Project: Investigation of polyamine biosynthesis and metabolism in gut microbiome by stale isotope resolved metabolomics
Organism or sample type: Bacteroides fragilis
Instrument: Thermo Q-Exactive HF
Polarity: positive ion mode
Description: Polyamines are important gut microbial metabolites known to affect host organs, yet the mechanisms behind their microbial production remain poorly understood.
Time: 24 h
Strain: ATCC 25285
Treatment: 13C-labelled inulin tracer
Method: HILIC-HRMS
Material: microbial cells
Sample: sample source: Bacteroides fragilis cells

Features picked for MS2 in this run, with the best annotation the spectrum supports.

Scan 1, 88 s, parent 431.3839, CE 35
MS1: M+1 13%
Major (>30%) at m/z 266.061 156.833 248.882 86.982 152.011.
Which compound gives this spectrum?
No annotation.

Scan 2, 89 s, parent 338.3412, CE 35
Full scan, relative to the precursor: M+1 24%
Major (>30%) at m/z 83.086 [C6H11+] 97.102 [C7H13+] 338.341 [C22H44NO+ precursor] 69.071 [C5H9+] 95.086 [C7H11+] 57.071 [C4H9+] 303.305 [C22H39+ (H2O + NH3 lost)] 135.117 [C10H15+] 321.315 [C22H41O+ (NH3 lost)] 81.070 [C6H9+] 111.117 [C8H15+] 121.101 [C9H13+] 149.133 [C11H17+ (C11H27NO lost)] 109.101 [C8H13+] 71.086 [C5H11+] 114.092 [C6H12NO+] 100.076 [C5H10NO+] 111.081 [C7H11O+].
What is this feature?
The ion is C22H44NO+. Possibly formed in the source.

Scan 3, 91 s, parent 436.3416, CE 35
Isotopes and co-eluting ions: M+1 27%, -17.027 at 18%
Major (>30%) at m/z 149.023 [C8H5O3+].
Moderate (10-30%) at m/z 304.874 100.076 203.184 202.107 [C9H16NO4+] 57.071 [C4H9+].
Minor (<10%) at m/z 167.034 [C8H7O4+] 123.117 [C9H15+] 174.959 100.113 71.086 [C5H11+] 203.174 86.940 70.094 62.068 424.456 65.900 353.753.
Which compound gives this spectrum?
The ion is C26H46NO4+.

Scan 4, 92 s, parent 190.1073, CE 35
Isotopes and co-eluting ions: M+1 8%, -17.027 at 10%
Major (>30%) at m/z 116.071 [C5H10NO2+ (C3H6O2 lost)] 190.108 [C8H16NO4+ precursor].
Moderate (10-30%) at m/z 98.060 [C5H8NO+ (C3H8O3 lost)].
Minor (<10%) at m/z 117.074 163.098 70.066 [C4H8N+ (C4H8O4 lost)] 172.097 [C8H14NO3+ (H2O lost)] 129.976 138.066 91.091 73.053.
Annotation?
The ion is C8H16NO4+.

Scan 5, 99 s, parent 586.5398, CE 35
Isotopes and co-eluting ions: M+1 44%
Major (>30%) at m/z 313.273 [C19H37O3+] 89.060 551.503.
Moderate (10-30%) at m/z 57.071 [C4H9+] 95.086 [C7H11+] 123.117 [C9H15+] 133.086 202.107 [C9H16NO4+] 71.086 [C5H11+] 81.070 [C6H9+] 109.101 [C8H13+] 474.313 87.045 [C4H7O2+] 85.102 [C6H13+] 102.092 84.081 216.123 [C10H18NO4+] 239.237 [C16H31O+].
What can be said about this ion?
The ion is C35H72NO5+.

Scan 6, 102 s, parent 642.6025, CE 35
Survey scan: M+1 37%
Major (>30%) at m/z 341.305 [C21H41O3+] 216.123 [C10H18NO4+] 123.117 [C9H15+].
Moderate (10-30%) at m/z 202.107 [C9H16NO4+] 57.071 [C4H9+] 304.872 95.086 [C7H11+] 81.070 [C6H9+] 84.081 159.065 [C7H11O4+] 71.086 [C5H11+] 607.565 109.102 [C8H13+] 85.102 [C6H13+] 342.309 97.102 [C7H13+] 145.050 [C6H9O4+].
Minor (<10%) at m/z 89.060.
Identity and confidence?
The ion is C39H80NO5+.

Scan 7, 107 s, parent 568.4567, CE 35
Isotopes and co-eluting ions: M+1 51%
Major (>30%) at m/z 368.352 [C23H46NO2+] 311.294 [C20H39O2+] 123.117 [C9H15+] 102.092 [C5H12NO+].
Moderate (10-30%) at m/z 202.107 [C9H16NO4+] 81.071 [C6H9+] 84.081 [C5H10N+] 568.456 [C33H62NO6+ precursor] 369.356.
Minor (<10%) at m/z 284.295 [C18H38NO+] 312.298 312.327 [C20H42NO+] 95.086 [C7H11+] 283.264 [C18H35O2+] 145.050 [C6H9O4+] 284.186 [C15H26NO4+] 394.368 [C25H48NO2+ (C8H14O4 lost)] 285.182.
Which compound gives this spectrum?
The ion is C33H62NO6+.

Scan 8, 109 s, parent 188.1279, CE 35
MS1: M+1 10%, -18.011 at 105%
Major (>30%) at m/z 125.096 [C8H13O+ (CH5NO2 lost)] 97.102 [C7H13+ (C2H5NO3 lost)] 55.055 [C4H7+ (C5H11NO3 lost)] 83.086 [C6H11+ (C3H7NO3 lost)] 107.086 [C8H11+ (CH7NO3 lost)].
Moderate (10-30%) at m/z 88.022 72.081 [C4H10N+ (C5H8O3 lost)] 72.913 69.948 81.070 [C6H9+ (C3H9NO3 lost)] 170.117 [C9H16NO2+ (H2O lost)] 56.074 72.919 62.044 69.894 80.913 70.033.
Best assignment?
The ion is C9H18NO3+.

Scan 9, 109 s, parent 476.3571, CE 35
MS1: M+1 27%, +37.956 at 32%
Major (>30%) at m/z 381.300 [C23H41O4+ (C2H9NO3 lost)] 117.055 [C5H9O3+] 202.107 [C9H16NO4+] 123.117 [C9H15+].
Moderate (10-30%) at m/z 216.123 [C10H18NO4+] 81.070 [C6H9+] 159.065 [C7H11O4+] 339.289 [C21H39O3+ (C4H11NO4 lost)] 84.081 95.086 [C7H11+] 265.253 [C18H33O+] 145.050 [C6H9O4+] 102.092 382.303.
Minor (<10%) at m/z 143.094 69.071 [C5H9+] 184.133 [C10H18NO2+] 97.102 [C7H13+].
What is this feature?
The ion is C25H50NO7+.

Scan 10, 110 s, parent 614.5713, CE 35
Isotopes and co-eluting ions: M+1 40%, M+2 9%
Major (>30%) at m/z 313.274 [C19H37O3+] 341.305 [C21H41O3+] 579.534 [C37H71O4+ (H2O + NH3 lost)] 57.071 [C4H9+] 71.086 [C5H11+] 95.086 [C7H11+] 89.060 85.102 [C6H13+].
Moderate (10-30%) at m/z 81.070 [C6H9+] 109.101 [C8H13+] 133.086 97.102 [C7H13+] 91.058 83.086 [C6H11+] 123.117 [C9H15+] 580.539 299.061 301.058.
Best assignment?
Level 3: DG 16:0_18:0 | C37H72O5 | [M+NH4]+. The spectrum gives chain length, not branching or attachment site.

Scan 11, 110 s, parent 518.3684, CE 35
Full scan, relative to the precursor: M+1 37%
Major (>30%) at m/z 159.065 [C7H11O4+] 381.300 [C23H41O4+ (C4H11NO4 lost)].
Minor (<10%) at m/z 123.117 [C9H15+] 382.303 202.107 [C9H16NO4+] 95.086 [C7H11+] 265.253 [C18H33O+] 81.071 [C6H9+] 69.071 [C5H9+] 97.102 [C7H13+] 57.034 [C3H5O+] 83.086 [C6H11+] 299.062 160.069 135.117 [C10H15+] 84.081 109.102 121.101.
Annotation?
Likely formula C27H48O8 ([M+NH4]+, ion C27H52NO8+).
Structure candidates for C27H48O8 [M+NH4]+, most likely first: 2,3-diacetyloxypropyl 12-acetyloxyoctadecanoate, CCCCCCC(CCCCCCCCCCC(=O)OCC(COC(C)=O)OC(C)=O)OC(C)=O (0.45) | 1,3-diacetyloxypropan-2-yl 12-acetyloxyoctadecanoate, CCCCCCC(CCCCCCCCCCC(=O)OC(COC(C)=O)COC(C)=O)OC(C)=O (0.07) | CCCCCCCC(CCCCCCCCCC(=O)OCC(COC(C)=O)OC(C)=O)OC(C)=O (0.06) | 2,3-diacetyloxypropyl 9-acetyloxyoctadecanoate, CCCCCCCCCC(CCCCCCCC(=O)OCC(COC(C)=O)OC(C)=O)OC(C)=O (0.04) | 1,3-diacetyloxypropan-2-yl 10-acetyloxyoctadecanoate, CCCCCCCCC(CCCCCCCCC(=O)OC(COC(C)=O)COC(C)=O)OC(C)=O (0.03) | not listed (0.35)

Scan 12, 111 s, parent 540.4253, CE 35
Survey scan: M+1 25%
Major (>30%) at m/z 340.321 [C21H42NO2+] 283.263 [C18H35O2+] 123.117 [C9H15+] 102.092 [C5H12NO+].
Moderate (10-30%) at m/z 540.426 [C31H58NO6+ precursor] 81.070 [C6H9+] 202.107 [C9H16NO4+] 70.066 [C4H8N+].
Minor (<10%) at m/z 341.325 84.081 [C5H10N+] 215.139 301.058 284.295 [C18H38NO+] 89.060 86.097 [C5H12N+] 256.263 [C16H34NO+] 95.086 [C7H11+] 366.337 [C23H44NO2+ (C8H14O4 lost)].
Annotation?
Likely formula C31H57NO6 ([M+H]+, ion C31H58NO6+).
Structure candidates for C31H57NO6 [M+H]+, most likely first: CCCCCCCCCCCCCCCC(=O)OCCN1C(C)(C)CC(OC(=O)CCC(=O)O)CC1(C)C (in silico) (0.23) | not listed (0.77)

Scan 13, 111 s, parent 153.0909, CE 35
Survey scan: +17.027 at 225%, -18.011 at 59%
Major (>30%) at m/z 135.081 [C9H11O+ (H2O lost)] 93.070 [C7H9+ (C2H4O2 lost)] 111.081 [C7H11O+ (C2H2O lost)] 153.091 [C9H13O2+ precursor] 107.086 [C8H11+ (CH2O2 lost)] 109.065 [C7H9O+ (C2H4O lost)] 79.055 [C6H7+ (C3H6O2 lost)].
Moderate (10-30%) at m/z 81.071 [C6H9+ (C3H4O2 lost)] 125.096 [C8H13O+ (CO lost)] 117.070 [C9H9+ (2 H2O lost)] 91.055 [C7H7+ (C2H6O2 lost)] 136.087 55.055 [C4H7+ (C5H6O2 lost)] 73.037 123.081 [C8H11O+ (CH2O lost)].
Minor (<10%) at m/z 84.886 121.998 148.183.
What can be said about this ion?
The ion is C9H13O2+.

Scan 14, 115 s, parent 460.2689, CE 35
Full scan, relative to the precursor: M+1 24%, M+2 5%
Major (>30%) at m/z 119.086 [C9H11+] 135.080 [C9H11O+].
Moderate (10-30%) at m/z 216.123 [C10H18NO4+] 246.133 [C11H20NO5+].
Minor (<10%) at m/z 159.065 [C7H11O4+] 123.117 [C9H15+] 102.092 [C5H12NO+] 107.086 [C8H11+] 120.089 360.165 69.034 129.055 189.076 99.044 84.081 145.050 81.070 281.139.
What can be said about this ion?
Formula only (level 4): ion C26H38NO6+; adduct uncertain.

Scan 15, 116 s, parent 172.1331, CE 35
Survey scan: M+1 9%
Major (>30%) at m/z 109.101 [C8H13+ (CH5NO2 lost)] 67.055 [C5H7+ (C4H11NO2 lost)] 125.107.
Moderate (10-30%) at m/z 155.107 [C9H15O2+ (NH3 lost)] 89.071 83.086 [C6H11+ (C3H7NO2 lost)].
Minor (<10%) at m/z 137.096 [C9H13O+ (H2O + NH3 lost)] 72.045 [C3H6NO+ (C6H12O lost)] 119.086 [C9H11+ (2 H2O + NH3 lost)] 81.070 [C6H9+ (C3H9NO2 lost)] 110.105 95.086 [C7H11+ (C2H7NO2 lost)] 126.111 55.055 [C4H7+ (C5H11NO2 lost)] 111.081 [C7H11O+ (C2H7NO lost)] 59.050 85.065 93.070.
Which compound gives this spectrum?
The ion is C9H18NO2+.

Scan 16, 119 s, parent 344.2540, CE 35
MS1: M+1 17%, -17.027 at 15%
Major (>30%) at m/z 86.097 [C5H12N+] 185.165 [C10H21N2O+ (C7H13NO3 lost)] 72.081 [C4H10N+].
Moderate (10-30%) at m/z 199.181 [C11H23N2O+ (C6H11NO3 lost)] 123.117 [C9H15+] 143.094 213.160 [C11H21N2O2+ (C6H13NO2 lost)] 202.107 [C9H16NO4+ (C8H18N2 lost)] 144.102 [C7H14NO2+].
Minor (<10%) at m/z 128.107 [C7H14NO+] 84.081 [C5H10N+] 81.070 [C6H9+] 185.129 [C9H17N2O2+ (C8H17NO2 lost)] 102.092 [C5H12NO+] 70.066 [C4H8N+] 145.050 [C6H9O4+ (C11H25N3 lost)] 231.170 [C11H23N2O3+ (C6H11NO lost)] 227.176 [C12H23N2O2+ (C5H11NO2 lost)].
Annotation?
Likely formula C17H33N3O4 ([M+H]+, ion C17H34N3O4+).

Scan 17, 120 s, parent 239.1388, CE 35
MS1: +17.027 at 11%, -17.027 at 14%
Major (>30%) at m/z 193.134 [C11H17N2O+ (CH2O2 lost)] 239.139 [C12H19N2O3+ precursor].
Moderate (10-30%) at m/z 221.129 [C12H17N2O2+ (H2O lost)] 165.139 [C10H17N2+ (C2H2O3 lost)] 212.128 [C11H18NO3+ (HCN lost)] 176.107 [C11H14NO+ (CH5NO2 lost)].
Minor (<10%) at m/z 56.050 [C3H6N+ (C9H13NO3 lost)] 148.112 [C10H14N+ (C2H5NO3 lost)] 81.071 [C6H9+ (C6H10N2O3 lost)] 57.071 [C4H9+ (C8H10N2O3 lost)] 164.107 [C10H14NO+ (C2H5NO2 lost)] 194.137 166.123 [C10H16NO+ (C2H3NO2 lost)] 194.118 [C11H16NO2+ (CH3NO lost)] 95.086 [C7H11+ (C5H8N2O3 lost)] 123.117 71.086 179.070.
Identity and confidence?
The ion is C12H19N2O3+.
Structure candidates for C12H18N2O3 [M+H]+, most likely first: O=C(O)C1C2CNCC(C2)C2CCCC(=O)N21 (0.04) | 2-amino-6-(2-formyl-5-methylpyrrol-1-yl)hexanoic acid, Cc1ccc(C=O)n1CCCCC(N)C(=O)O (in silico) (0.04) | O=C(O)C1CC2(CN1)CC1(CCCC1)NC2=O (0.03) | not listed (0.89)

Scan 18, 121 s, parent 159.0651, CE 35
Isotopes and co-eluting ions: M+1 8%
Major (>30%) at m/z 99.044 [C5H7O2+ (C2H4O2 lost)].
Moderate (10-30%) at m/z 159.065 [C7H11O4+ precursor].
Minor (<10%) at m/z 115.039 114.067 87.045 100.048 55.019 72.045.
Best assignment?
The ion is C7H11O4+. Possibly formed in the source.

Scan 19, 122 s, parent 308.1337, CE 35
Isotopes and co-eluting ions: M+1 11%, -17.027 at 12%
Major (>30%) at m/z 159.065 [C7H11O4+ (C5H11NO4 lost)].
Moderate (10-30%) at m/z 99.044 [C5H7O2+].
Minor (<10%) at m/z 115.039 [C5H7O3+ (C7H15NO5 lost)] 160.069 202.108 120.058 123.117 216.123 81.070 145.050 213.075 304.865.
Identity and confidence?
The ion is C12H22NO8+.

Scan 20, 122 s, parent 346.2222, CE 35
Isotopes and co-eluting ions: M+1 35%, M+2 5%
Major (>30%) at m/z 102.092 [C5H12NO+] 346.222 [C17H32NO6+ precursor] 246.133 [C11H20NO5+ (C6H12O lost)] 123.117 [C9H15+].
Moderate (10-30%) at m/z 86.097 [C5H12N+] 202.107 [C9H16NO4+ (C8H16O2 lost)] 145.050 [C6H9O4+] 206.102 [C8H16NO5+ (C9H16O lost)] 81.070 [C6H9+] 284.295 70.066 [C4H8N+] 189.076 [C8H13O5+ (C9H19NO lost)].
Minor (<10%) at m/z 84.081 [C5H10N+] 199.180 128.107 [C7H14NO+] 143.094 146.118 [C7H16NO2+] 101.024 [C4H5O3+].
Best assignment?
Likely formula C17H31NO6 ([M+H]+, ion C17H32NO6+).
Structure candidates for C17H31NO6 [M+H]+, most likely first: CC1(C)CC(O)CC(C)(C)N1CCOC(=O)CCC(=O)OCCO (in silico) (0.13) | not listed (0.87)

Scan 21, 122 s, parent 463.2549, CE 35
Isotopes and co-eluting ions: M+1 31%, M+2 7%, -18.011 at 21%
Major (>30%) at m/z 215.139 [C10H19N2O3+] 70.066 [C4H8N+].
Moderate (10-30%) at m/z 120.081 [C8H10N+] 176.107 [C11H14NO+].
Minor (<10%) at m/z 202.107 [C9H16NO4+] 221.128 [C12H17N2O2+] 216.123 [C10H18NO4+] 123.117 [C9H15+] 299.062 225.043 216.142 84.081 [C5H10N+] 223.064 86.097 [C5H12N+] 81.070 145.050 119.086 169.134.
What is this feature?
Likely formula C23H34N4O6 ([M+H]+, ion C23H35N4O6+).

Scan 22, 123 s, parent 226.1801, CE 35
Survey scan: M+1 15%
Major (>30%) at m/z 226.180 [C13H24NO2+ precursor] 180.175 [C12H22N+ (CH2O2 lost)] 163.148 [C12H19+ (CH5NO2 lost)] 81.070 [C6H9+ (C7H15NO2 lost)] 83.086 [C6H11+ (C7H13NO2 lost)] 95.086 [C7H11+ (C6H13NO2 lost)].
Moderate (10-30%) at m/z 107.086 [C8H11+ (C5H13NO2 lost)] 97.102 [C7H13+ (C6H11NO2 lost)] 121.101 [C9H13+ (C4H11NO2 lost)] 181.133 173.133 198.185 181.159 [C12H21O+ (CH3NO lost)] 208.169 93.070 [C7H9+ (C6H15NO2 lost)] 69.071 [C5H9+ (C8H15NO2 lost)] 55.055 [C4H7+ (C9H17NO2 lost)] 124.112 [C8H14N+ (C5H10O2 lost)].
Identity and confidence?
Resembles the [M+H-H2O]+ spectrum of FA 13:1;O2 (m/z 227.1642); the precursor differs by +HN -O. That gives C13H24NO2+. The formula is firmer than the structure.

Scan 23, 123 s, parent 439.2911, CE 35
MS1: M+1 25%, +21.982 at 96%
Major (>30%) at m/z 70.066 [C4H8N+] 183.149 [C10H19N2O+] 211.144 [C11H19N2O2+] 229.155 [C11H21N2O3+] 326.207 [C16H28N3O4+ (C6H11NO lost)] 86.097 [C5H12N+].
Moderate (10-30%) at m/z 116.071 [C5H10NO2+] 244.129 [C10H18N3O4+ (C12H21NO lost)].
Minor (<10%) at m/z 324.229 [C17H30N3O3+ (C5H9NO2 lost)] 98.060 [C5H8NO+] 126.055 [C6H8NO2+] 439.293 [C22H39N4O5+ precursor] 340.320 283.263 [C18H35O2+ (C4H4N4O3 lost)] 215.139 [C10H19N2O3+] 110.072 [C5H8N3+] 84.081 [C5H10N+] 147.076 [C5H11N2O3+].
Best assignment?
Likely formula C22H38N4O5 ([M+H]+, ion C22H39N4O5+).
Structure candidates for C22H38N4O5 [M+H]+, most likely first: CC(C)CC(N)C(=O)N1CCCC1C(=O)N1CCCC1C(=O)NC(CC(C)C)C(=O)O (0.04) | CCC(C)C(NC(=O)C1CCCN1C(=O)C1CCCN1C(=O)C(N)CC(C)C)C(=O)O (in silico) (0.04) | CCC(C)C(N)C(=O)N1CCCC1C(=O)N1CCCC1C(=O)NC(C(=O)O)C(C)CC (in silico) (0.03) | CCC(C)C(N)C(=O)N1CCCC1C(=O)N1CCCC1C(=O)NC(CC(C)C)C(=O)O (in silico) (0.03) | not listed (0.86)

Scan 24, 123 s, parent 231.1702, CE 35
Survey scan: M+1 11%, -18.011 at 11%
Major (>30%) at m/z 86.097 [C5H12N+ (C6H11NO3 lost)] 72.081 [C4H10N+ (C7H13NO3 lost)].
Moderate (10-30%) at m/z 70.066 [C4H8N+ (C7H15NO3 lost)].
Minor (<10%) at m/z 184.108 84.045 [C4H6NO+ (C7H17NO2 lost)] 231.171 [C11H23N2O3+ precursor] 120.066 [C4H10NO3+ (C7H13N lost)] 118.086 [C5H12NO2+ (C6H11NO lost)] 132.102 [C6H14NO2+ (C5H9NO lost)] 115.087 55.055 159.076 116.071 152.071 71.069 87.100 185.165 74.061.
What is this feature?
The ion is C11H23N2O3+. Class: Carboxylic acids and derivatives.

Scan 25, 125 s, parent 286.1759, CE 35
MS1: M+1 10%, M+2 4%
Major (>30%) at m/z 127.087 [C6H11N2O+ (C7H13NO3 lost)] 70.066 [C4H8N+] 155.081 [C7H11N2O2+ (C6H13NO2 lost)].
Moderate (10-30%) at m/z 116.071 [C5H10NO2+ (C8H14N2O2 lost)] 229.155 [C11H21N2O3+ (C2H3NO lost)] 72.081 [C4H10N+] 86.097 [C5H12N+] 143.118 [C7H15N2O+ (C6H9NO3 lost)].
Minor (<10%) at m/z 187.108 [C8H15N2O3+ (C5H9NO lost)] 286.176 [C13H24N3O4+ precursor] 183.113 [C9H15N2O2+ (C4H9NO2 lost)] 183.149 [C10H19N2O+ (C3H5NO3 lost)] 155.045 173.092 171.113 269.149 211.108 84.045.
What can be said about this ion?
Likely formula C13H23N3O4 ([M+H]+, ion C13H24N3O4+).

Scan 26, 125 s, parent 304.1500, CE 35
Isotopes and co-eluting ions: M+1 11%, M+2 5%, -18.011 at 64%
Major (>30%) at m/z 86.097 [C5H12N+] 159.077 [C6H11N2O3+ (C6H11NO3 lost)] 72.081 [C4H10N+] 127.087 [C6H11N2O+ (C6H11NO5 lost)] 70.066 [C4H8N+] 127.050 [C5H7N2O2+ (C7H15NO4 lost)] 132.102 [C6H14NO2+ (C6H8N2O4 lost)].
Moderate (10-30%) at m/z 155.082 [C7H11N2O2+ (C5H11NO4 lost)] 143.118 [C7H15N2O+ (C5H7NO5 lost)] 187.072 [C7H11N2O4+ (C5H11NO2 lost)] 157.134 [C8H17N2O+ (C4H5NO5 lost)] 118.087 [C5H12NO2+ (C7H10N2O4 lost)] 247.111 201.123 [C9H17N2O3+ (C3H5NO3 lost)] 145.061 [C5H9N2O3+ (C7H13NO3 lost)] 141.066 [C6H9N2O2+ (C6H13NO4 lost)] 173.056 [C6H9N2O4+ (C6H13NO2 lost)] 88.040 [C3H6NO2+].
What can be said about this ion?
Likely formula C12H21N3O6 ([M+H]+, ion C12H22N3O6+).

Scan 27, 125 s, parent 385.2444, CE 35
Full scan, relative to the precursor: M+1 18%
Major (>30%) at m/z 215.139 [C10H19N2O3+ (C8H14N2O2 lost)] 70.066 [C4H8N+].
Moderate (10-30%) at m/z 155.081 [C7H11N2O2+] 127.087 [C6H11N2O+] 272.160 [C12H22N3O4+ (C6H11NO lost)] 86.097 [C5H12N+] 110.072 [C5H8N3+] 169.134 [C9H17N2O+] 156.077 [C6H10N3O2+].
Minor (<10%) at m/z 102.092 [C5H12NO+] 72.081 [C4H10N+] 192.033 286.176 [C13H24N3O4+ (C5H9NO lost)] 183.149 [C10H19N2O+] 187.108 [C8H15N2O3+ (C10H18N2O2 lost)] 197.128 [C10H17N2O2+ (C8H16N2O3 lost)] 171.113 [C8H15N2O2+] 295.202 [C16H27N2O3+ (C2H6N2O2 lost)].
Which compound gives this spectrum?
Likely formula C18H32N4O5 ([M+H]+, ion C18H33N4O5+).

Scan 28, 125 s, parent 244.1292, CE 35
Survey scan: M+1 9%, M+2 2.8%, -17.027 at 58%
Major (>30%) at m/z 70.066 [C4H8N+ (C6H10N2O4 lost)] 86.097 [C5H12N+ (C5H6N2O4 lost)] 127.087 [C6H11N2O+ (C4H7NO3 lost)] 226.180 84.045 [C4H6NO+ (C6H12N2O3 lost)] 155.082 [C7H11N2O2+ (C3H7NO2 lost)].
Moderate (10-30%) at m/z 187.108 [C8H15N2O3+ (C2H3NO lost)] 197.129 132.102 [C6H14NO2+ (C4H4N2O2 lost)] 244.129 [C10H18N3O4+ precursor] 180.175 147.077 [C5H11N2O3+ (C5H7NO lost)] 102.092 [C5H12NO+ (C5H6N2O3 lost)] 227.103 [C10H15N2O4+ (NH3 lost)] 116.071 [C5H10NO2+ (C5H8N2O2 lost)].
Minor (<10%) at m/z 226.118 [C10H16N3O3+ (H2O lost)] 163.148 123.117 [C9H15+ (CH3N3O4 lost)].
What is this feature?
The ion is C10H18N3O4+.

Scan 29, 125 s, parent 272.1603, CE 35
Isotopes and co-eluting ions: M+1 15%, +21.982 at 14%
Major (>30%) at m/z 127.087 [C6H11N2O+ (C6H11NO3 lost)] 70.066 [C4H8N+] 155.082 [C7H11N2O2+ (C5H11NO2 lost)] 215.139 [C10H19N2O3+ (C2H3NO lost)].
Moderate (10-30%) at m/z 169.134 [C9H17N2O+ (C3H5NO3 lost)].
Minor (<10%) at m/z 72.081 [C4H10N+] 116.071 [C5H10NO2+ (C7H12N2O2 lost)] 272.159 [C12H22N3O4+ precursor] 173.092 [C7H13N2O3+ (C5H9NO lost)] 86.097 [C5H12N+ (C7H10N2O4 lost)] 255.134 [C12H19N2O4+ (NH3 lost)] 110.072 [C5H8N3+ (C7H14O4 lost)] 98.061 128.090 128.071 112.076 226.155 129.102.
What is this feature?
The ion is C12H22N3O4+.
